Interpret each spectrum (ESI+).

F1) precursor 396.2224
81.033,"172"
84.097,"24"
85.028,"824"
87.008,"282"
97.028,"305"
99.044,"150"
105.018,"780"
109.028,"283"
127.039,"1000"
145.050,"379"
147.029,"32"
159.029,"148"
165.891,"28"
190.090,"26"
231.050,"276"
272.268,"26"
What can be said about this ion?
Fragment formulas: 145.050 C6H9O4+, 127.039 C6H7O3+, 105.018 C3H5O4+, 85.028 C4H5O2+. Likely formula C17H30O9 ([M+NH4]+, ion C17H34NO9+). Likely class: Fatty Acyls. (p = 1.00). Retention time: 216 s.
Candidates for C17H30O9 [M+NH4]+, with the chance of each: CCCCCCCCOC1OC(COC(=O)CC(=O)O)C(O)C(O)C1O (in silico), p=0.17; something else, p=0.83

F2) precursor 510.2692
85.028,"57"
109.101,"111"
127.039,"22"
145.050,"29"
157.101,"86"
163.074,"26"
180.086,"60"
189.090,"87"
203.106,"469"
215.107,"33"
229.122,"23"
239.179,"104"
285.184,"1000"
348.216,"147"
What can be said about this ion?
Likely formula C26H36O9 ([M+NH4]+, ion C26H40NO9+). Likely class: Prenol lipids. (p = 0.99). Retention time: 227 s.
Candidates for C26H36O9 [M+NH4]+, with the chance of each: CC(C(=O)O)c1ccc2c(c1)CCC1C(C)(C(=O)OC3OC(CO)C(O)C(O)C3O)CCCC21C (in silico), p=0.19; something else, p=0.81

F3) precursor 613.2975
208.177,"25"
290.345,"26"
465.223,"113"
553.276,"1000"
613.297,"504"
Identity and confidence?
Likely formula C32H46O10 ([M+Na]+, ion C32H46NaO10+). Likely class: Prenol lipids. (p = 0.98). Retention time: 229 s.

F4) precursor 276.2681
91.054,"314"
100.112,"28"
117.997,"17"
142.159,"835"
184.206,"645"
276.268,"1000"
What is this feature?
Composition C19H34N+; not identified further. Likely class: Benzene and substituted derivatives. (p = 1.00). Retention time: 252 s.

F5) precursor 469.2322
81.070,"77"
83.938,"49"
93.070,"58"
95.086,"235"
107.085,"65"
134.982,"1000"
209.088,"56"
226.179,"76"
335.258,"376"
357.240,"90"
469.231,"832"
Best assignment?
Likely formula C22H39O7P ([M+Na]+, ion C22H39NaO7P+). (p = 0.95). Retention time: 302 s.

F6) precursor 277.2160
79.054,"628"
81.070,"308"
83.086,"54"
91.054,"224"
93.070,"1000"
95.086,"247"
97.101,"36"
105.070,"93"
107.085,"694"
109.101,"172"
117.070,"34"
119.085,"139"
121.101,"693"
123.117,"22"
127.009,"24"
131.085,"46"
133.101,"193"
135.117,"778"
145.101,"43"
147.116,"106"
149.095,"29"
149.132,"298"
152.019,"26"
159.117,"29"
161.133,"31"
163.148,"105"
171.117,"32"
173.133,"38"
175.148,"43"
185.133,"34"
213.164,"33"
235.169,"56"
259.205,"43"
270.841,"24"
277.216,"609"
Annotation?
Assigned ions: 135.117 C10H15+, 107.085 C8H11+, 93.070 C7H9+. Composition C18H29O2+; not identified further. (p = 1.00). Retention time: 304 s.

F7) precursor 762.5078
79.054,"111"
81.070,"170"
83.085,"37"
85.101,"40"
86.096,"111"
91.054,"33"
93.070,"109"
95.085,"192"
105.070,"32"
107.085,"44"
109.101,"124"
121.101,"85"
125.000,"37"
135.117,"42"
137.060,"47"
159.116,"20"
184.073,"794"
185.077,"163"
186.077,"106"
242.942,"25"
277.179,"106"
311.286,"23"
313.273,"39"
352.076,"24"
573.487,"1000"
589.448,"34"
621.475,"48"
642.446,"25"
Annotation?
Fragments: 573.487 C37H65O4+, 184.073 C5H15NO4P+, 95.085 C7H11+. Formula only (level 4): ion C43H73NO8P+; adduct uncertain. Retention time: 314 s.

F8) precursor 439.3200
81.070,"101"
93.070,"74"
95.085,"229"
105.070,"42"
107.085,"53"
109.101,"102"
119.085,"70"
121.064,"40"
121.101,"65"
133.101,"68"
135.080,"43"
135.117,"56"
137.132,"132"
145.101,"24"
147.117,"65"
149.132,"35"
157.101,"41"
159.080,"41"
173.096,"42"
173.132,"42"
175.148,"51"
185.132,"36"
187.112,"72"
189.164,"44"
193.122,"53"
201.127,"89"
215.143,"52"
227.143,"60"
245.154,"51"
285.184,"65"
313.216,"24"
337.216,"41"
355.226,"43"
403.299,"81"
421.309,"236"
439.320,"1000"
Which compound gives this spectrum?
Main product ions: 421.309 C29H41O2+, 95.085 C7H11+. Composition C29H43O3+; not identified further. (p = 1.00). Retention time: 317 s.

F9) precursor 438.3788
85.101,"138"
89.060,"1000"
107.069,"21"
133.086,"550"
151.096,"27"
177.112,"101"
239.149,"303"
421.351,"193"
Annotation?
Likely formula C23H48O6 ([M+NH4]+, ion C23H52NO6+). Likely class: Organooxygen compounds. (p = 0.99). Retention time: 335 s.
Candidates for C23H48O6 [M+NH4]+, with the chance of each: 2-[2-[2-[2-(2-tridecoxyethoxy)ethoxy]ethoxy]ethoxy]ethanol, CCCCCCCCCCCCCOCCOCCOCCOCCOCCO, p=0.30; something else, p=0.70

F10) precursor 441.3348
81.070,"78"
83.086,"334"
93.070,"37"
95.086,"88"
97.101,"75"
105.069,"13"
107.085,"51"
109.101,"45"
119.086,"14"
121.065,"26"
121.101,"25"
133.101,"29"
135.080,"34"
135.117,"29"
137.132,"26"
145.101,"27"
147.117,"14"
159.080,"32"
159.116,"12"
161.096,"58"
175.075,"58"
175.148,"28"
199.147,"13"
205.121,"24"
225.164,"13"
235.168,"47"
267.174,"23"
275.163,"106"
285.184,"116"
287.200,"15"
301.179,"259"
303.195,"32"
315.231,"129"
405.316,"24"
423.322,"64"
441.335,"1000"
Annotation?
Best ion formula, uncertain: C29H45O3+. Another ion of the same compound would help confirm this. (p = 0.71). Retention time: 337 s.

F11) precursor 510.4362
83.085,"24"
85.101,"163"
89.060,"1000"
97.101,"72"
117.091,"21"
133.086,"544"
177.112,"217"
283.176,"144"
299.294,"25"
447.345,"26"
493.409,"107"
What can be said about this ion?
Fragments: 493.409 C27H57O7+, 283.176 C12H27O7+, 85.101 C6H13+. Likely formula C27H56O7 ([M+NH4]+, ion C27H60NO7+). Likely class: Organooxygen compounds. (p = 0.98). Retention time: 348 s.
Candidates for C27H56O7 [M+NH4]+, with the chance of each: CCCCCCCCCCCCCCCOCCOCCOCCOCCOCCOCCO, p=0.50; something else, p=0.50

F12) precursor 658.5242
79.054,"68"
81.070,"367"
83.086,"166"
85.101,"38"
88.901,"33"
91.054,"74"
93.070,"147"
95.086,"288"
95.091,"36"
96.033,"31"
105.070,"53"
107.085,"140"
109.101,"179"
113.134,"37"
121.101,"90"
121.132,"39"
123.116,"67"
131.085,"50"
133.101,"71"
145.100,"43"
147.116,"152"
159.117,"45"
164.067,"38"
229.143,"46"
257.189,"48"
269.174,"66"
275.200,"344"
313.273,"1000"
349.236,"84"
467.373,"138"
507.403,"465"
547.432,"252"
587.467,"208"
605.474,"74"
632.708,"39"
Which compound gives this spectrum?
Likely formula C37H68O8 ([M+NH4]+, ion C37H72NO8+). (p = 0.99). Retention time: 350 s.

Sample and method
Sample origin: Cucumis melo and Bacillus subtilis
MS platform: Q Exactive
Preparation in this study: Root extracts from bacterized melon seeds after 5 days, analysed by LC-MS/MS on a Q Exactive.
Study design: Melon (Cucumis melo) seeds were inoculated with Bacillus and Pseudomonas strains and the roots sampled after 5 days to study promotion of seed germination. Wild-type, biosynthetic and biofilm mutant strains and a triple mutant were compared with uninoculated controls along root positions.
Strain: FZB42
Material: seed root
Genotype: fen knockout
Time: 5 days
Setting: root position: inicio
Data set: Bacterized roots 3
